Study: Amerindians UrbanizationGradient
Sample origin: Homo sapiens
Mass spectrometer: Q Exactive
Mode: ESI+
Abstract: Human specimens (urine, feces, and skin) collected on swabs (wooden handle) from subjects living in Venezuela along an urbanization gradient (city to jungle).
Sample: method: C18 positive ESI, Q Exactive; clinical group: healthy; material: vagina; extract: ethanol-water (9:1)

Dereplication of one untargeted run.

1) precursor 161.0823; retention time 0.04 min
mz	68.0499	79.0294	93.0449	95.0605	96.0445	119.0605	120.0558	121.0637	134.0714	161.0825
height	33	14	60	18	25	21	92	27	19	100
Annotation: Composition C8H9N4+; not identified further. Confidence 1.00.
Peak formulas, by exact mass: 161.0825 C8H9N4+ (precursor) | 134.0714 C7H8N3+ loss of HCN | 121.0637 C6H7N3+• | 120.0558 C6H6N3+ loss of C2H3N | 119.0605 C7H7N2+ loss of CH2N2 | 95.0605 C5H7N2+ loss of C3H2N2 | 93.0449 C5H5N2+ loss of C3H4N2 | 79.0294 C4H3N2+ loss of C4H6N2 | 68.0499 C4H6N+ loss of C4H3N3

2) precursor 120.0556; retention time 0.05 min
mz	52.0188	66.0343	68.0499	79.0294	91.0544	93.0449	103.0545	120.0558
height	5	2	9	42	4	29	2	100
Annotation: Composition C6H6N3+; not identified further. Confidence 1.00.
Peak formulas, by exact mass: 120.0558 C6H6N3+ (precursor) | 93.0449 C5H5N2+ loss of HCN | 79.0294 C4H3N2+ loss of C2H3N | 66.0343 C4H4N+ loss of C2H2N2 | 52.0188 C3H2N+ loss of C3H4N2

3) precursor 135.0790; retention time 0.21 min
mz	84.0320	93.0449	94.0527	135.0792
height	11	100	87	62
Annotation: Unassigned.

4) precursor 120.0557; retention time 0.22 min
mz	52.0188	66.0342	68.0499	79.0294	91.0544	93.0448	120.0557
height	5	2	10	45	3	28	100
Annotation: Composition C6H6N3+; not identified further. Confidence 1.00.
Peak formulas, by exact mass: 120.0557 C6H6N3+ (precursor) | 93.0448 C5H5N2+ loss of HCN | 79.0294 C4H3N2+ loss of C2H3N | 66.0342 C4H4N+ loss of C2H2N2 | 52.0188 C3H2N+ loss of C3H4N2

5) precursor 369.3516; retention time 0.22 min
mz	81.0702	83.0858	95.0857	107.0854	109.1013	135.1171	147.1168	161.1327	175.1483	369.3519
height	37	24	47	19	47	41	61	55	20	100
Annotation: Composition C27H45+; not identified further. Likely class: Steroids and steroid derivatives. Confidence 1.00.
Peak formulas, by exact mass: 369.3519 C27H45+ (precursor) | 175.1483 C13H19+ | 161.1327 C12H17+ | 147.1168 C11H15+ | 135.1171 C10H15+ | 109.1013 C8H13+ | 107.0854 C8H11+ | 95.0857 C7H11+ | 83.0858 C6H11+ | 81.0702 C6H9+

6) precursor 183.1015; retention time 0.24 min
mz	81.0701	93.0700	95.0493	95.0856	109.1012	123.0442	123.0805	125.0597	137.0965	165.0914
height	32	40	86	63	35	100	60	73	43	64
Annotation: Composition C10H15O3+; not identified further. Confidence 1.00.
Peak formulas, by exact mass: 165.0914 C10H13O2+ loss of H2O | 137.0965 C9H13O+ loss of CH2O2 | 125.0597 C7H9O2+ loss of C3H6O | 123.0442 C7H7O2+ loss of C3H8O | 109.1012 C8H13+ loss of C2H2O3 | 95.0856 C7H11+ loss of C3H4O3 | 95.0493 C6H7O+ loss of C4H8O2 | 93.0700 C7H9+ loss of C3H6O3 | 81.0701 C6H9+

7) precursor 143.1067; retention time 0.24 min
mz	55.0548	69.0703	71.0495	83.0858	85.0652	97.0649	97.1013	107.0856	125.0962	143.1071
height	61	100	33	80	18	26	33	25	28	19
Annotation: Likely formula C8H14O2 ([M+H]+, ion C8H15O2+). Confidence 0.81.
Peak formulas, by exact mass: 143.1071 C8H15O2+ (precursor) | 107.0856 C8H11+ loss of 2 H2O | 97.1013 C7H13+ loss of CH2O2 | 97.0649 C6H9O+ loss of C2H6O | 85.0652 C5H9O+ loss of C3H6O | 83.0858 C6H11+ loss of C2H4O2 | 71.0495 C4H7O+ loss of C4H8O | 69.0703 C5H9+ loss of C3H6O2 | 55.0548 C4H7+ loss of C4H8O2
Chance of each structure for C8H14O2 [M+H]+: CCCC1CCCC(=O)O1 0.10 | other 0.90

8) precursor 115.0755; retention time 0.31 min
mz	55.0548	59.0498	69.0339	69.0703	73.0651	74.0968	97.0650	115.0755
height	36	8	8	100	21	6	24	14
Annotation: Likely formula C6H10O2 ([M+H]+, ion C6H11O2+). Likely class: Lactones. Confidence 0.99.
Peak formulas, by exact mass: 115.0755 C6H11O2+ (precursor) | 97.0650 C6H9O+ loss of H2O | 73.0651 C4H9O+ loss of C2H2O | 69.0703 C5H9+ loss of CH2O2 | 69.0339 C4H5O+ loss of C2H6O | 59.0498 C3H7O+ loss of C3H4O | 55.0548 C4H7+ loss of C2H4O2

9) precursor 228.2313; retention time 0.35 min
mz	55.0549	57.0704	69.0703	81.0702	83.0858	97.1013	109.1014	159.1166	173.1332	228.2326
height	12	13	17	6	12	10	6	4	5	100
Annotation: Composition C14H30NO+; not identified further. Confidence 0.95.
Peak formulas, by exact mass: 228.2326 C14H30NO+ (precursor) | 109.1014 C8H13+ | 97.1013 C7H13+ | 83.0858 C6H11+ | 81.0702 C6H9+ | 69.0703 C5H9+ | 57.0704 C4H9+ | 55.0549 C4H7+

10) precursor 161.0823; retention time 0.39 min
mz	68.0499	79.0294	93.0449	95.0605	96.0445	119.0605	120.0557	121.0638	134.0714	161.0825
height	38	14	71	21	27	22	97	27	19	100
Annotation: Composition C8H9N4+; not identified further. Confidence 1.00.
Peak formulas, by exact mass: 161.0825 C8H9N4+ (precursor) | 134.0714 C7H8N3+ loss of HCN | 121.0638 C6H7N3+• | 120.0557 C6H6N3+ loss of C2H3N | 119.0605 C7H7N2+ loss of CH2N2 | 95.0605 C5H7N2+ loss of C3H2N2 | 93.0449 C5H5N2+ loss of C3H4N2 | 79.0294 C4H3N2+ loss of C4H6N2 | 68.0499 C4H6N+ loss of C4H3N3

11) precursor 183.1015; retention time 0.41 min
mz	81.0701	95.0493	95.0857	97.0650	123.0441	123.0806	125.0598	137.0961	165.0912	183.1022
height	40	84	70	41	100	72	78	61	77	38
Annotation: Composition C10H15O3+; not identified further. Confidence 1.00.
Peak formulas, by exact mass: 183.1022 C10H15O3+ (precursor) | 165.0912 C10H13O2+ loss of H2O | 137.0961 C9H13O+ loss of CH2O2 | 125.0598 C7H9O2+ loss of C3H6O | 123.0441 C7H7O2+ loss of C3H8O | 97.0650 C6H9O+ loss of C4H6O2 | 95.0857 C7H11+ loss of C3H4O3 | 95.0493 C6H7O+ loss of C4H8O2 | 81.0701 C6H9+

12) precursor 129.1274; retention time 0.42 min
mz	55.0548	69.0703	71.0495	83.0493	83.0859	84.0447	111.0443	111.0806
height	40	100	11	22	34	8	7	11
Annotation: Likely formula C8H16O ([M+H]+, ion C8H17O+). Confidence 0.95.
Peak formulas, by exact mass: 83.0859 C6H11+ loss of C2H6O | 71.0495 C4H7O+ loss of C4H10 | 69.0703 C5H9+ loss of C3H8O | 55.0548 C4H7+ loss of C4H10O
Chance of each structure for C8H16O [M+H]+: 1-Octen-3-ol, C=CC(O)CCCCC 0.11 | 3,4-dimethylhexanal, CCC(C)C(C)CC=O 0.03 | other 0.86

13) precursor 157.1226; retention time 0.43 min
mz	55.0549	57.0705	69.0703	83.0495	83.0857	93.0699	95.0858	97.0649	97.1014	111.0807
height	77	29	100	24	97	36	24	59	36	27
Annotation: Likely formula C9H16O2 ([M+H]+, ion C9H17O2+). Likely class: Lactones. Confidence 0.97.
Peak formulas, by exact mass: 111.0807 C7H11O+ loss of C2H6O | 97.1014 C7H13+ loss of C2H4O2 | 97.0649 C6H9O+ loss of C3H8O | 95.0858 C7H11+ loss of C2H6O2 | 93.0699 C7H9+ loss of C2H8O2 | 83.0857 C6H11+ loss of C3H6O2 | 83.0495 C5H7O+ loss of C4H10O | 69.0703 C5H9+ loss of C4H8O2 | 57.0705 C4H9+ | 55.0549 C4H7+
Chance of each structure for C9H16O2 [M+H]+: Hept-trans-2-en-1-yl acetate, CCCCC=CCOC(C)=O 0.07 | hex-2-en-1-yl propanoate, CCCC=CCOC(=O)CC 0.06 | Delta-nonalactone, CCCCC1CCCC(=O)O1 0.04 | Allyl hexanoate, C=CCOC(=O)CCCCC 0.03 | other 0.80

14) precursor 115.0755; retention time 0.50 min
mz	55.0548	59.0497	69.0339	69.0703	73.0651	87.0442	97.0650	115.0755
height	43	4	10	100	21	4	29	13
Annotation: Likely formula C6H10O2 ([M+H]+, ion C6H11O2+). Likely class: Lactones. Confidence 0.98.
Peak formulas, by exact mass: 115.0755 C6H11O2+ (precursor) | 97.0650 C6H9O+ loss of H2O | 87.0442 C4H7O2+ loss of C2H4 | 73.0651 C4H9O+ loss of C2H2O | 69.0703 C5H9+ loss of CH2O2 | 69.0339 C4H5O+ loss of C2H6O | 59.0497 C3H7O+ loss of C3H4O | 55.0548 C4H7+ loss of C2H4O2

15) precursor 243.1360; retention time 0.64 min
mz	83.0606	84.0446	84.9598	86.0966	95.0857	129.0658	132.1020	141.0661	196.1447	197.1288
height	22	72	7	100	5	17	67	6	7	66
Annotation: Likely formula C11H18N2O4 ([M+H]+, ion C11H19N2O4+). Likely class: Carboxylic acids and derivatives. Confidence 0.90.
Peak formulas, by exact mass: 197.1288 C10H17N2O2+ loss of CH2O2 | 141.0661 C6H9N2O2+ | 132.1020 C6H14NO2+ | 129.0658 C5H9N2O2+ | 95.0857 C7H11+ | 86.0966 C5H12N+ | 84.0446 C4H6NO+ | 83.0606 C4H7N2+
Chance of each structure for C11H18N2O4 [M+H]+: Pyroglutamylleucine, CC(C)CC(NC(=O)C1CCC(=O)N1)C(=O)O 0.13 | CC(C)CC1NC(=O)C(CCC(=O)O)NC1=O 0.03 | other 0.84

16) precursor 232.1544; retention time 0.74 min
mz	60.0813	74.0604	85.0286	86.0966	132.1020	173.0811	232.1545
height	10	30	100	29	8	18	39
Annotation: Fragments are those of a acylcarnitine. Mass fits CAR 4:0, C11H21NO4, as [M+H]+.
Peak formulas, by exact mass: 232.1545 C11H22NO4+ (precursor) | 173.0811 C8H13O4+ loss of C3H9N | 132.1020 C6H14NO2+ | 86.0966 C5H12N+ | 85.0286 C4H5O2+ | 74.0604 C3H8NO+ | 60.0813 C3H10N+

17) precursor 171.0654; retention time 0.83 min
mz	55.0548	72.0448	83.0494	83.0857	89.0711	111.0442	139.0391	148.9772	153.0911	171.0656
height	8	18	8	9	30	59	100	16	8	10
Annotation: Likely formula C8H10O4 ([M+H]+, ion C8H11O4+). Confidence 1.00.
Peak formulas, by exact mass: 171.0656 C8H11O4+ (precursor) | 139.0391 C7H7O3+ loss of CH4O | 111.0442 C6H7O2+ loss of C2H4O2 | 83.0857 C6H11+ loss of C2O4 | 83.0494 C5H7O+ loss of C3H4O3 | 55.0548 C4H7+

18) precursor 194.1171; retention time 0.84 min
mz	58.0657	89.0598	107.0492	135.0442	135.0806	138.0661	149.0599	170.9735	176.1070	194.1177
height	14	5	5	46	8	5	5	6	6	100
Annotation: Composition C11H16NO2+; not identified further. Confidence 0.99.
Peak formulas, by exact mass: 194.1177 C11H16NO2+ (precursor) | 176.1070 C11H14NO+ loss of H2O | 149.0599 C9H9O2+ loss of C2H7N | 135.0806 C9H11O+ loss of C2H5NO | 135.0442 C8H7O2+ loss of C3H9N | 107.0492 C7H7O+ loss of C4H9NO

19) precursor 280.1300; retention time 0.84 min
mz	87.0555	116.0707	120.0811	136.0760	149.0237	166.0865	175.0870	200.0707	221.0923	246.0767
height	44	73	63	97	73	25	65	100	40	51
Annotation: C13H17N3O4, [M+H]+: asparaginyl-phenylalanine or an isomer (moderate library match). NC(=O)CC(N)C(=O)NC(Cc1ccccc1)C(=O)O.
Peak formulas, by exact mass: 221.0923 C11H13N2O3+ loss of C2H5NO | 200.0707 C12H10NO2+ loss of CH8N2O2 | 175.0870 C10H11N2O+ | 166.0865 C9H12NO2+ | 149.0237 C8H5O3+ | 120.0811 C8H10N+ | 87.0555 C3H7N2O+

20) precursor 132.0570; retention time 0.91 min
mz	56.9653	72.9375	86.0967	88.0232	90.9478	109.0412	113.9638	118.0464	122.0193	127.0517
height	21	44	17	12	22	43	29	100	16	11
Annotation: No confident match or formula.

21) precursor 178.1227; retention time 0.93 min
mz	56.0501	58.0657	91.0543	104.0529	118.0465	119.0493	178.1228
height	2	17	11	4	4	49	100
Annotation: Composition C11H16NO+; not identified further. Confidence 1.00.
Peak formulas, by exact mass: 178.1228 C11H16NO+ (precursor) | 119.0493 C8H7O+ loss of C3H9N | 91.0543 C7H7+ loss of C4H9NO | 58.0657 C3H8N+ | 56.0501 C3H6N+
Chance of each structure for C11H16NO [M]+: (3-formylphenyl)methyl-trimethylazanium, C[N+](C)(C)Cc1cccc(C=O)c1 0.30 | (2-formylphenyl)methyl-trimethylazanium, C[N+](C)(C)Cc1ccccc1C=O 0.27 | trimethyl(phenacyl)azanium, C[N+](C)(C)CC(=O)c1ccccc1 0.16 | (4-formylphenyl)methyl-trimethylazanium, C[N+](C)(C)Cc1ccc(C=O)cc1 0.04 | other 0.23

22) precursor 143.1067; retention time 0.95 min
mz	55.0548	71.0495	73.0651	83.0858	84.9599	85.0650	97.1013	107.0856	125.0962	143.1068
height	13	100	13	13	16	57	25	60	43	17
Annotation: Composition C8H15O2+; not identified further. Confidence 1.00.
Peak formulas, by exact mass: 143.1068 C8H15O2+ (precursor) | 107.0856 C8H11+ loss of 2 H2O | 97.1013 C7H13+ loss of CH2O2 | 85.0650 C5H9O+ loss of C3H6O | 83.0858 C6H11+ loss of C2H4O2 | 73.0651 C4H9O+ loss of C4H6O | 71.0495 C4H7O+ loss of C4H8O | 55.0548 C4H7+ loss of C4H8O2

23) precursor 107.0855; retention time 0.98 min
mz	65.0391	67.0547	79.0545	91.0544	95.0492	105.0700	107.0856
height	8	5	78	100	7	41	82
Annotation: Composition C8H11+; not identified further. Confidence 1.00.
Peak formulas, by exact mass: 107.0856 C8H11+ (precursor) | 91.0544 C7H7+ loss of CH4 | 79.0545 C6H7+ loss of C2H4 | 67.0547 C5H7+ loss of C3H4 | 65.0391 C5H5+ loss of C3H6

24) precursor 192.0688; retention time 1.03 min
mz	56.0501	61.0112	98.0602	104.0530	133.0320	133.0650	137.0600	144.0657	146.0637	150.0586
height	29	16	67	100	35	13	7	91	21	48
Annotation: Neutral formula C7H13NO3S ([M+H]+); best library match N-acetyl-dl-methionine, SMILES CSCCC(N=C(C)O)C(=O)O. Alternative with the same formula: CCCC(=O)NC(CS)C(=O)O. (Carboxylic acids and derivatives).
Peak formulas, by exact mass: 150.0586 C5H12NO2S+ loss of C2H2O | 146.0637 C6H12NOS+ loss of CH2O2 | 144.0657 C6H10NO3+ loss of CH4S | 133.0320 C5H9O2S+ loss of C2H5NO | 104.0530 C4H10NS+ loss of C3H4O3 | 98.0602 C5H8NO+ loss of C2H6O2S | 61.0112 C2H5S+ | 56.0501 C3H6N+

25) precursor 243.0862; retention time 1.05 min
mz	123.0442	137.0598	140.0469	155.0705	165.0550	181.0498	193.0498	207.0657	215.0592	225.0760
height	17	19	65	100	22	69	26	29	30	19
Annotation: Likely formula C11H14O6 ([M+H]+, ion C11H15O6+). Confidence 0.98.
Peak formulas, by exact mass: 225.0760 C11H13O5+ loss of H2O | 207.0657 C11H11O4+ loss of 2 H2O | 193.0498 C10H9O4+ loss of CH6O2 | 181.0498 C9H9O4+ loss of C2H6O2 | 165.0550 C9H9O3+ loss of C2H6O3 | 155.0705 C8H11O3+ loss of C3H4O3 | 140.0469 C7H8O3+• | 137.0598 C8H9O2+ | 123.0442 C7H7O2+
Chance of each structure for C11H14O6 [M+H]+: 2,3-dihydroxy-1-(4-hydroxy-3,5-dimethoxyphenyl)propan-1-one, COc1cc(C(=O)C(O)CO)cc(OC)c1O 0.48 | methyl 2-hydroxy-2-(4-hydroxy-3,5-dimethoxyphenyl)acetate, COC(=O)C(O)c1cc(OC)c(O)c(OC)c1 0.04 | other 0.48

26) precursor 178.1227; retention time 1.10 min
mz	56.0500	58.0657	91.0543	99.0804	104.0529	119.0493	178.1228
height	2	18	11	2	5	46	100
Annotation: Composition C11H16NO+; not identified further. Confidence 1.00.
Peak formulas, by exact mass: 178.1228 C11H16NO+ (precursor) | 119.0493 C8H7O+ loss of C3H9N | 99.0804 C6H11O+ loss of C5H5N | 91.0543 C7H7+ loss of C4H9NO | 58.0657 C3H8N+ | 56.0500 C3H6N+
Chance of each structure for C11H16NO [M]+: (3-formylphenyl)methyl-trimethylazanium, C[N+](C)(C)Cc1cccc(C=O)c1 0.30 | (2-formylphenyl)methyl-trimethylazanium, C[N+](C)(C)Cc1ccccc1C=O 0.27 | trimethyl(phenacyl)azanium, C[N+](C)(C)CC(=O)c1ccccc1 0.16 | (4-formylphenyl)methyl-trimethylazanium, C[N+](C)(C)Cc1ccc(C=O)cc1 0.04 | other 0.23

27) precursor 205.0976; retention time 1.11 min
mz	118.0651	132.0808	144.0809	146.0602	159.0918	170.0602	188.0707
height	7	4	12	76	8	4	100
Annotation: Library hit: Tryptophan; C11H12N2O2; [M+H]+; C(c1c[nH]c2ccccc12)C(N)C(=O)O. Alternative with the same formula: O=C(O)CNCc1c[nH]c2ccccc12.
Peak formulas, by exact mass: 188.0707 C11H10NO2+ loss of NH3 | 170.0602 C11H8NO+ loss of H2O + NH3 | 159.0918 C10H11N2+ loss of CH2O2 | 146.0602 C9H8NO+ loss of C2H5NO | 144.0809 C10H10N+ loss of CH3NO2 | 132.0808 C9H10N+ loss of C2H3NO2 | 118.0651 C8H8N+ loss of C3H5NO2

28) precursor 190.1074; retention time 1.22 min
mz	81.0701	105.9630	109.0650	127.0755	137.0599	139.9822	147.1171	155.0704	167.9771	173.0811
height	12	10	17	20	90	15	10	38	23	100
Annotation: Likely formula C8H12O4 ([M+NH4]+, ion C8H16NO4+). Confidence 0.93.
Peak formulas, by exact mass: 173.0811 C8H13O4+ loss of NH3 | 155.0704 C8H11O3+ loss of H2O + NH3 | 137.0599 C8H9O2+ loss of 2 H2O + NH3 | 127.0755 C7H11O2+ loss of CH5NO2 | 109.0650 C7H9O+ loss of CH7NO3 | 81.0701 C6H9+

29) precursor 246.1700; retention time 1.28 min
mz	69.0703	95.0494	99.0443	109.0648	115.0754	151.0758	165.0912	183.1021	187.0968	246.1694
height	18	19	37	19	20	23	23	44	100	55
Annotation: Composition C12H24NO4+; not identified further. Confidence 0.96.
Peak formulas, by exact mass: 246.1694 C12H24NO4+ (precursor) | 187.0968 C9H15O4+ loss of C3H9N | 183.1021 C10H15O3+ loss of C2H9NO | 165.0912 C10H13O2+ loss of C2H11NO2 | 151.0758 C9H11O2+ loss of C3H13NO2 | 115.0754 C6H11O2+ | 109.0648 C7H9O+ | 99.0443 C5H7O2+ | 95.0494 C6H7O+ | 69.0703 C5H9+

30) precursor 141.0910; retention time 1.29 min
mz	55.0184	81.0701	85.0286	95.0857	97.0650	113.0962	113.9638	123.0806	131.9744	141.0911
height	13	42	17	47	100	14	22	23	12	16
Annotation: Composition C8H13O2+; not identified further. Confidence 1.00.
Peak formulas, by exact mass: 141.0911 C8H13O2+ (precursor) | 113.0962 C7H13O+ loss of CO | 97.0650 C6H9O+ loss of C2H4O | 95.0857 C7H11+ loss of CH2O2 | 85.0286 C4H5O2+ loss of C4H8 | 81.0701 C6H9+ loss of C2H4O2 | 55.0184 C3H3O+ loss of C5H10O
Chance of each structure: 3-(oxan-2-yl)propanoic acid, O=C(O)CCC1CCCCO1 as [M+H-H2O]+ 0.22 | Dimedone, CC1(C)CC(=O)CC(=O)C1 as [M+H]+ 0.10 | 5-(1-hydroxy-2-methylpropyl)oxolan-2-one, CC(C)C(O)C1CCC(=O)O1 as [M+H-H2O]+ 0.06 | other 0.62

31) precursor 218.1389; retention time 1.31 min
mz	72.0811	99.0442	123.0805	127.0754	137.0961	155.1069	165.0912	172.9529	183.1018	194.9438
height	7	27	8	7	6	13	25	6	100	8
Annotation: Likely formula C10H16O4 ([M+NH4]+, ion C10H20NO4+). Confidence 0.98.
Peak formulas, by exact mass: 183.1018 C10H15O3+ loss of H2O + NH3 | 165.0912 C10H13O2+ loss of 2 H2O + NH3 | 155.1069 C9H15O2+ loss of CH5NO2 | 137.0961 C9H13O+ loss of CH7NO3 | 127.0754 C7H11O2+ loss of C3H9NO2 | 99.0442 C5H7O2+
Chance of each structure for C10H16O4 [M+NH4]+: 6,9-dioxo-decanoic acid, CC(=O)CCC(=O)CCCCC(=O)O 0.18 | other 0.82

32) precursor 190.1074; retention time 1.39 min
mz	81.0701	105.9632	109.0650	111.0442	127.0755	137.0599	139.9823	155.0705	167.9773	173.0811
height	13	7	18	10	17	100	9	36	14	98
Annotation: Composition C8H16NO4+; not identified further. Confidence 1.00.
Peak formulas, by exact mass: 173.0811 C8H13O4+ loss of NH3 | 155.0705 C8H11O3+ loss of H2O + NH3 | 137.0599 C8H9O2+ loss of 2 H2O + NH3 | 127.0755 C7H11O2+ loss of CH5NO2 | 111.0442 C6H7O2+ loss of C2H9NO2 | 109.0650 C7H9O+ loss of CH7NO3 | 81.0701 C6H9+

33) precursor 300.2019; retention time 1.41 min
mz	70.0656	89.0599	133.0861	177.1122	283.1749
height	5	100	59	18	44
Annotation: [M+NH4]+ of C12H26O7: Hexaethylene glycol, OCCOCCOCCOCCOCCOCCO. Likely class: Organooxygen compounds. Confidence 0.94.
Peak formulas, by exact mass: 283.1749 C12H27O7+ loss of NH3 | 89.0599 C4H9O2+ (*CCOCCO)
Chance of each structure for C12H26O7 [M+NH4]+: Hexaethylene glycol, OCCOCCOCCOCCOCCOCCO 0.94 | other 0.06

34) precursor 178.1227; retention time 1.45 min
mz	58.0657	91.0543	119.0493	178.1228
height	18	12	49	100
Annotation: Composition C11H16NO+; not identified further. Likely class: Benzene and substituted derivatives. Confidence 1.00.
Peak formulas, by exact mass: 178.1228 C11H16NO+ (precursor) | 119.0493 C8H7O+ loss of C3H9N | 91.0543 C7H7+ loss of C4H9NO | 58.0657 C3H8N+
Chance of each structure for C11H16NO [M]+: (3-formylphenyl)methyl-trimethylazanium, C[N+](C)(C)Cc1cccc(C=O)c1 0.31 | (2-formylphenyl)methyl-trimethylazanium, C[N+](C)(C)Cc1ccccc1C=O 0.27 | trimethyl(phenacyl)azanium, C[N+](C)(C)CC(=O)c1ccccc1 0.16 | (4-formylphenyl)methyl-trimethylazanium, C[N+](C)(C)Cc1ccc(C=O)cc1 0.04 | other 0.22

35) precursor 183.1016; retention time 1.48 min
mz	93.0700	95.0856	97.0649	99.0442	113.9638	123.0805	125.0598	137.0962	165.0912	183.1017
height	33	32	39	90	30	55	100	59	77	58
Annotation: Composition C10H15O3+; not identified further. Confidence 1.00.
Peak formulas, by exact mass: 183.1017 C10H15O3+ (precursor) | 165.0912 C10H13O2+ loss of H2O | 137.0962 C9H13O+ loss of CH2O2 | 125.0598 C7H9O2+ loss of C3H6O | 99.0442 C5H7O2+ loss of C5H8O | 97.0649 C6H9O+ loss of C4H6O2 | 95.0856 C7H11+ loss of C3H4O3 | 93.0700 C7H9+ loss of C3H6O3

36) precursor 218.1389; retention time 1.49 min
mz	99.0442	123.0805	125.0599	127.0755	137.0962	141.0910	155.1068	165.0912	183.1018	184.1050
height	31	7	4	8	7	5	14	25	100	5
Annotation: Likely formula C10H16O4 ([M+NH4]+, ion C10H20NO4+). Confidence 0.99.
Peak formulas, by exact mass: 183.1018 C10H15O3+ loss of H2O + NH3 | 165.0912 C10H13O2+ loss of 2 H2O + NH3 | 155.1068 C9H15O2+ loss of CH5NO2 | 141.0910 C8H13O2+ loss of C2H7NO2 | 137.0962 C9H13O+ loss of CH7NO3 | 127.0755 C7H11O2+ loss of C3H9NO2 | 125.0599 C7H9O2+ loss of C3H11NO2 | 99.0442 C5H7O2+
Chance of each structure for C10H16O4 [M+NH4]+: 6,9-dioxo-decanoic acid, CC(=O)CCC(=O)CCCCC(=O)O 0.18 | other 0.82

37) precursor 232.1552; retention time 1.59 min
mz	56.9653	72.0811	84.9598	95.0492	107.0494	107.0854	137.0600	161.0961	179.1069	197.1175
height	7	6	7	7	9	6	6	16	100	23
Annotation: Likely formula C11H18O4 ([M+NH4]+, ion C11H22NO4+). Confidence 0.95.
Peak formulas, by exact mass: 197.1175 C11H17O3+ loss of H2O + NH3 | 179.1069 C11H15O2+ loss of 2 H2O + NH3 | 161.0961 C11H13O+ loss of H9NO3 | 137.0600 C8H9O2+ loss of C3H13NO2 | 107.0854 C8H11+ | 107.0494 C7H7O+ | 95.0492 C6H7O+

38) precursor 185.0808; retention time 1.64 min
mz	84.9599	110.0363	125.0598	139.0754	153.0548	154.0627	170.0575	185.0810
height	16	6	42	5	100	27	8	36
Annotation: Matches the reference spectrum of 3,4,5-Trimethoxyphenol. Formula C9H12O4, ion [M+H]+, structure COc1cc(O)cc(OC)c1OC.
Peak formulas, by exact mass: 185.0810 C9H13O4+ (precursor) | 154.0627 C8H10O3+• | 153.0548 C8H9O3+ loss of CH4O | 125.0598 C7H9O2+ loss of C2H4O2
